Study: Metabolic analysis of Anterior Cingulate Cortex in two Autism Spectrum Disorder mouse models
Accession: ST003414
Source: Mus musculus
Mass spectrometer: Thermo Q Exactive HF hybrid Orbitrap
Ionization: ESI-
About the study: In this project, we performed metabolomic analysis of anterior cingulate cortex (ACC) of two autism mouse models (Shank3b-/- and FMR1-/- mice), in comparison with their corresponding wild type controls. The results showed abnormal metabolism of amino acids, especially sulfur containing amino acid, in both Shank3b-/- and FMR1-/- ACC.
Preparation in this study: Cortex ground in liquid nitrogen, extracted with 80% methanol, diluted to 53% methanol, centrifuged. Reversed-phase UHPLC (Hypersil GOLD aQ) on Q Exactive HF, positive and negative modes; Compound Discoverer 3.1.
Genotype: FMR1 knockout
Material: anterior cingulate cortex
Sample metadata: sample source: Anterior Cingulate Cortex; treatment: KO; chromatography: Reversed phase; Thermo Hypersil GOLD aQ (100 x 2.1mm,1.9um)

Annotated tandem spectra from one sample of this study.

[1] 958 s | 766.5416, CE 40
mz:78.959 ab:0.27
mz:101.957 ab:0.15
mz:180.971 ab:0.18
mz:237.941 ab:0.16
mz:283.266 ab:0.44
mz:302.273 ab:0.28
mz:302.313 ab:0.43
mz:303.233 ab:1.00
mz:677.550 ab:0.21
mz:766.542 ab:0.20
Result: Ion C43H77NO8P-, likely [M-H]- of C43H78NO8P; structure open. Class: Glycerophospholipids.
Fragment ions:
  78.959 O3P-
  303.233 C20H31O2-
  766.542 C43H77NO8P- (precursor)

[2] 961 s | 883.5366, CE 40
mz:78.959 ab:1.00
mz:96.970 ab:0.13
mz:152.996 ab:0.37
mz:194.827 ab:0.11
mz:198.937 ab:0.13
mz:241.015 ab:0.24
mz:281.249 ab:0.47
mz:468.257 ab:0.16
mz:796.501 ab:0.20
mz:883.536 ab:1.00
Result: Ion C47H80O13P-, likely [M-H]- of C47H81O13P; structure open.
Fragment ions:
  78.959 O3P-
  96.970 H2O4P-
  152.996 C3H6O5P-
  281.249 C18H33O2-
  883.536 C47H80O13P- (precursor)

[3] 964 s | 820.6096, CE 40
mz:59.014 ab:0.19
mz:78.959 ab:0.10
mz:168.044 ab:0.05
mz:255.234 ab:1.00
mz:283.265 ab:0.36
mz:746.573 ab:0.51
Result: Head-group and chain ions give phosphatidylcholine: PC 16:0_18:0, C42H84NO8P, [M+CH3COO]-. The spectrum gives chain length, not branching or attachment site.
Fragment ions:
  59.014 C2H3O2-
  78.959 O3P-
  168.044 C4H11NO4P-
  255.234 C16H31O2-
  283.265 C18H35O2-
  746.573 C41H81NO8P-

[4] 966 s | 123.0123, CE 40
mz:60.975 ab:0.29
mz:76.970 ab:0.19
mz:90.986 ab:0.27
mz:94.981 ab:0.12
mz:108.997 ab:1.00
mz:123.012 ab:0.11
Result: Best ion formula, uncertain: C3H7O3S-.
Fragment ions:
  60.975 CHOS-
  76.970 CHO2S-
  90.986 C2H3O2S-
  94.981 CH3O3S-
  108.997 C2H5O3S-
  123.012 C3H7O3S- (precursor)

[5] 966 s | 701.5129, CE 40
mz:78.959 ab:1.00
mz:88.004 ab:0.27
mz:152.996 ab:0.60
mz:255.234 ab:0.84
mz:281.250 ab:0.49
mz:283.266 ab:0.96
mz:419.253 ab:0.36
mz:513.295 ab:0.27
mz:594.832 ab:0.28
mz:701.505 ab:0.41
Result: Ion C39H74O8P-, likely [M-H]- of C39H75O8P; structure open.
Fragment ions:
  78.959 O3P-
  152.996 C3H6O5P-
  255.234 C16H31O2-
  281.250 C18H33O2-
  283.266 C18H35O2-

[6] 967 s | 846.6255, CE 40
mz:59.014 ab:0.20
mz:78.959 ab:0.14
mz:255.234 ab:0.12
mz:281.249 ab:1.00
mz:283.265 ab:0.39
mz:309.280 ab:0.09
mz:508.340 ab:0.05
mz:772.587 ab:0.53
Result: Head-group and chain ions give phosphatidylcholine: PC 18:0_18:1, C44H86NO8P, [M+CH3COO]-. Chain lengths come from the fragments; sn-positions and double-bond positions are open.
Fragment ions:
  59.014 C2H3O2-
  78.959 O3P-
  255.234 C16H31O2-
  281.249 C18H33O2-
  283.265 C18H35O2-
  309.280 C20H37O2-
  772.587 C43H83NO8P-

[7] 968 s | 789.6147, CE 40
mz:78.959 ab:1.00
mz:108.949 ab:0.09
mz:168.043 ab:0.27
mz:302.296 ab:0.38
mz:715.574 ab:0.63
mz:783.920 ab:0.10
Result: [M+CH3COO]- of SM 36:1;O2, C41H83N2O6P.
Fragment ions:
  78.959 O3P-
  168.043 C4H11NO4P-

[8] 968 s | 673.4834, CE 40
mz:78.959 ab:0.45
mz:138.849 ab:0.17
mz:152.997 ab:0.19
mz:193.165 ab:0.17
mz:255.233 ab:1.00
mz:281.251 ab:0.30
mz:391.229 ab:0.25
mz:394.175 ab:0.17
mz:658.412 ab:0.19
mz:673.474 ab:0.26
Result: Level 3: PA 16:0_18:1 | C37H71O8P | [M-H]-.
Fragment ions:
  78.959 O3P-
  152.997 C3H6O5P-
  255.233 C16H31O2-

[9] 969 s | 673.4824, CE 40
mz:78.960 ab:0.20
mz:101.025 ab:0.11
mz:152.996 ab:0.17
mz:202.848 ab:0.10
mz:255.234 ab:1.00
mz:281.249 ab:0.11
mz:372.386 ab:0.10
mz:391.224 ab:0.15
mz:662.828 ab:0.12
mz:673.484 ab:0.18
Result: [M-H]- of PA 16:0_18:1, C37H71O8P (rule-based lipid annotation). Chain lengths come from the fragments; sn-positions and double-bond positions are open.
Fragment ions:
  78.960 O3P-
  101.025 C4H5O3-
  152.996 C3H6O5P-
  255.234 C16H31O2-
  281.249 C18H33O2-
  673.484 C37H70O8P- (precursor)

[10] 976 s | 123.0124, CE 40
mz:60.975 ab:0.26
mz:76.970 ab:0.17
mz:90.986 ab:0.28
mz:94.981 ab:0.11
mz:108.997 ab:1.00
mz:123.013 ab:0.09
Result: Best ion formula, uncertain: C3H7O3S-.
Fragment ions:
  60.975 CHOS-
  76.970 CHO2S-
  90.986 C2H3O2S-
  94.981 CH3O3S-
  108.997 C2H5O3S-
  123.013 C3H7O3S- (precursor)

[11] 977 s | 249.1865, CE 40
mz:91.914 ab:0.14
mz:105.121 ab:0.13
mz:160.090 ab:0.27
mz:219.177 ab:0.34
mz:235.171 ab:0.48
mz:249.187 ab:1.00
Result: Ion formula C16H25O2-; adduct and structure open.
Fragment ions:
  160.090 C11H12O-•
  219.177 C15H23O-
  235.171 C15H23O2-
  249.187 C16H25O2- (precursor)

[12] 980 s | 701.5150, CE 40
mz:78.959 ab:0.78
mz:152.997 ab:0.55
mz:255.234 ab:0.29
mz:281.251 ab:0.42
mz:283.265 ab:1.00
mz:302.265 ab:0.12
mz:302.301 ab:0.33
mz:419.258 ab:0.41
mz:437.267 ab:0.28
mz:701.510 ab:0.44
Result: Lipid: PA 18:0_18:1 (C39H75O8P, [M-H]-). Chain lengths come from the fragments; sn-positions and double-bond positions are open.
Fragment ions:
  78.959 O3P-
  152.997 C3H6O5P-
  255.234 C16H31O2-
  283.265 C18H35O2-
  419.258 C21H40O6P-
  437.267 C21H42O7P-
  701.510 C39H74O8P- (precursor)

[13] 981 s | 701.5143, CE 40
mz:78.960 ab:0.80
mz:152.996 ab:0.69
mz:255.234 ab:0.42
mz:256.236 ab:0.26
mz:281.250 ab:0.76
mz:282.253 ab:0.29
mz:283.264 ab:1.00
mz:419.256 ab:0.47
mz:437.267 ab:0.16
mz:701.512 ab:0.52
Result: [M-H]- of PA 18:0_18:1, C39H75O8P (rule-based lipid annotation).
Fragment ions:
  78.960 O3P-
  152.996 C3H6O5P-
  255.234 C16H31O2-
  281.250 C18H33O2-
  701.512 C39H74O8P- (precursor)

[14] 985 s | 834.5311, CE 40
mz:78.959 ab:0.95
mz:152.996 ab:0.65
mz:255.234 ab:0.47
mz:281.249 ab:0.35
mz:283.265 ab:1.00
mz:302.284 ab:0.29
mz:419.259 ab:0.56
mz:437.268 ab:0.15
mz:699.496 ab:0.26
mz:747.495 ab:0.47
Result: Ion formula C46H77NO10P-; adduct and structure open. Class: Glycerophospholipids.
Fragment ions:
  78.959 O3P-
  152.996 C3H6O5P-
  255.234 C16H31O2-
  281.249 C18H33O2-
  283.265 C18H35O2-
  419.259 C21H40O6P-
  437.268 C21H42O7P-

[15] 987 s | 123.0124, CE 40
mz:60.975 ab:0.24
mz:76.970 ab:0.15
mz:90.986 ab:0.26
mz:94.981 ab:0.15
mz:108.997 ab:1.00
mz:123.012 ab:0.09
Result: Best ion formula, uncertain: C3H7O3S-.
Fragment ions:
  60.975 CHOS-
  76.970 CHO2S-
  90.986 C2H3O2S-
  94.981 CH3O3S-
  108.997 C2H5O3S-
  123.012 C3H7O3S- (precursor)

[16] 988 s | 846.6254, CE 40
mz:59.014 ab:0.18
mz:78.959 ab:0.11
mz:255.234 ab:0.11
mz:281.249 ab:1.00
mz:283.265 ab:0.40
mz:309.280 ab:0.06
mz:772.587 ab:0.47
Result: PC 18:0_18:1, C44H86NO8P, [M+CH3COO]-; phosphatidylcholine by its class-specific fragments.
Fragment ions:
  59.014 C2H3O2-
  78.959 O3P-
  255.234 C16H31O2-
  281.249 C18H33O2-
  283.265 C18H35O2-
  309.280 C20H37O2-
  772.587 C43H83NO8P-

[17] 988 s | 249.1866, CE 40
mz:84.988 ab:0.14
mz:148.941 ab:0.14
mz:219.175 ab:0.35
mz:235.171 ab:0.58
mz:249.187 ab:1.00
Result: Ion formula C16H25O2-; adduct and structure open.
Fragment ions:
  219.175 C15H23O-
  235.171 C15H23O2-
  249.187 C16H25O2- (precursor)

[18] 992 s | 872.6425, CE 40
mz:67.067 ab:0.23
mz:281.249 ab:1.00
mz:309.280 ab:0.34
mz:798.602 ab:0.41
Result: Ion C48H91NO10P-, likely [M+CH3COO]- of C46H88NO8P; structure open.
Fragment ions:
  281.249 C18H33O2-
  309.280 C20H37O2-
  798.602 C45H85NO8P-

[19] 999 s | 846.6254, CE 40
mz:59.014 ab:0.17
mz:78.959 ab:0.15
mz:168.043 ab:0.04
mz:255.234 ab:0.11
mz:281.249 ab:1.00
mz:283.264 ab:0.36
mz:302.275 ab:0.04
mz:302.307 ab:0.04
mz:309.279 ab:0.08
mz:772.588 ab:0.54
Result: Head-group and chain ions give phosphatidylcholine: PC 18:0_18:1, C44H86NO8P, [M+CH3COO]-. Chain lengths come from the fragments; sn-positions and double-bond positions are open.
Fragment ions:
  59.014 C2H3O2-
  78.959 O3P-
  168.043 C4H11NO4P-
  255.234 C16H31O2-
  281.249 C18H33O2-
  283.264 C18H35O2-
  302.307 C18H40NO2-
  772.588 C43H83NO8P-

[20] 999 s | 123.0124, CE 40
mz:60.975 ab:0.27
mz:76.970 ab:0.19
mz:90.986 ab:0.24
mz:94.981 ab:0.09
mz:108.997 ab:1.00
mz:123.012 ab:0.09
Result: Best ion formula, uncertain: C3H7O3S-.
Fragment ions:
  60.975 CHOS-
  76.970 CHO2S-
  90.986 C2H3O2S-
  94.981 CH3O3S-
  108.997 C2H5O3S-
  123.012 C3H7O3S- (precursor)

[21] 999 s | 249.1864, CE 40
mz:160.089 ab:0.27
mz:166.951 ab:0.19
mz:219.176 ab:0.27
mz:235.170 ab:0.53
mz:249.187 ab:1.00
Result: Ion C16H25O2-, likely [M-H]- of C16H26O2; structure open.
Fragment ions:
  160.089 C11H12O-•
  219.176 C15H23O-
  235.170 C15H23O2-
  249.187 C16H25O2- (precursor)
Ranked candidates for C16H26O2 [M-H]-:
  2,6-ditert-butyl-4-(methoxymethyl)phenol, COCc1cc(C(C)(C)C)c(O)c(C(C)(C)C)c1 (0.28)
  4-(methoxymethyl)-2,6-bis(2-methylpropyl)phenol, COCc1cc(CC(C)C)c(O)c(CC(C)C)c1 (0.06)
  Cc1cc(C(C)(C)CC(C)(C)C)cc(CO)c1O (0.06)
  2,6-di(butan-2-yl)-4-(methoxymethyl)phenol, CCC(C)c1cc(COC)cc(C(C)CC)c1O (0.04)
  none of these (0.56)

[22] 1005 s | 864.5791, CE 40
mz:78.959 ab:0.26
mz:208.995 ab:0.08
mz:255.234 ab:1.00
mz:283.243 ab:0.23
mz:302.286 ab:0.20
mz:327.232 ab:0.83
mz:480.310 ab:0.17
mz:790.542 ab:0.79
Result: Level 3: PC 16:0_22:6 | C46H80NO8P | [M+CH3COO]-.
Fragment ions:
  78.959 O3P-
  255.234 C16H31O2-
  283.243 C21H31-
  302.286 C21H36N-
  327.232 C15H36O5P-
  480.310 C23H47NO7P-
  790.542 C45H77NO8P-

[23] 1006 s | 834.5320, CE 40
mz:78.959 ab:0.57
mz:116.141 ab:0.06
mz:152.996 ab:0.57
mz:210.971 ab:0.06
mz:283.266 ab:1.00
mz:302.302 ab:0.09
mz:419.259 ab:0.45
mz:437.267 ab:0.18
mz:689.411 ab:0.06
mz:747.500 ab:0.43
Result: Ion C46H77NO10P-, likely [M-H]- of C46H78NO10P; structure open.
Fragment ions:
  78.959 O3P-
  152.996 C3H6O5P-
  283.266 C18H35O2-
  419.259 C21H40O6P-
  437.267 C21H42O7P-
  747.500 C43H72O8P-

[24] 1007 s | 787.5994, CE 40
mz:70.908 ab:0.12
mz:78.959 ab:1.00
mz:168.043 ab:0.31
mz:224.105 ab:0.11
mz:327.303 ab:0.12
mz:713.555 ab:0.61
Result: [M+CH3COO]- of SM 36:2;O2, C41H81N2O6P.
Fragment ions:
  78.959 O3P-
  168.043 C4H11NO4P-
  224.105 C12H16O4-•
  327.303 C19H39N2O2-

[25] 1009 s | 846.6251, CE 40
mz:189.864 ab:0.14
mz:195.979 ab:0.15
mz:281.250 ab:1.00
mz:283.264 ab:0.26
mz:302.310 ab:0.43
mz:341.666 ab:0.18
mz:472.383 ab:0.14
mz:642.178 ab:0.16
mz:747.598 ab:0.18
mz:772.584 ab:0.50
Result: Level 3: PC 18:0_18:1 | C44H86NO8P | [M+CH3COO]-.
Fragment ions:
  281.250 C18H33O2-
  283.264 C18H35O2-
  747.598 C45H82NO5P-•

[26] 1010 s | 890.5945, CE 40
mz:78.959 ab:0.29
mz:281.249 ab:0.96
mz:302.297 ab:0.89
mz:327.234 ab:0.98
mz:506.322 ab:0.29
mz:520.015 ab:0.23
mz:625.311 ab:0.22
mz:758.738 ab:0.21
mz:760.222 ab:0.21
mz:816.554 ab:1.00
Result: PC 18:1_22:6, C48H82NO8P, [M+CH3COO]-; phosphatidylcholine by its class-specific fragments.
Fragment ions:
  78.959 O3P-
  281.249 C18H33O2-
  327.234 C22H31O2-
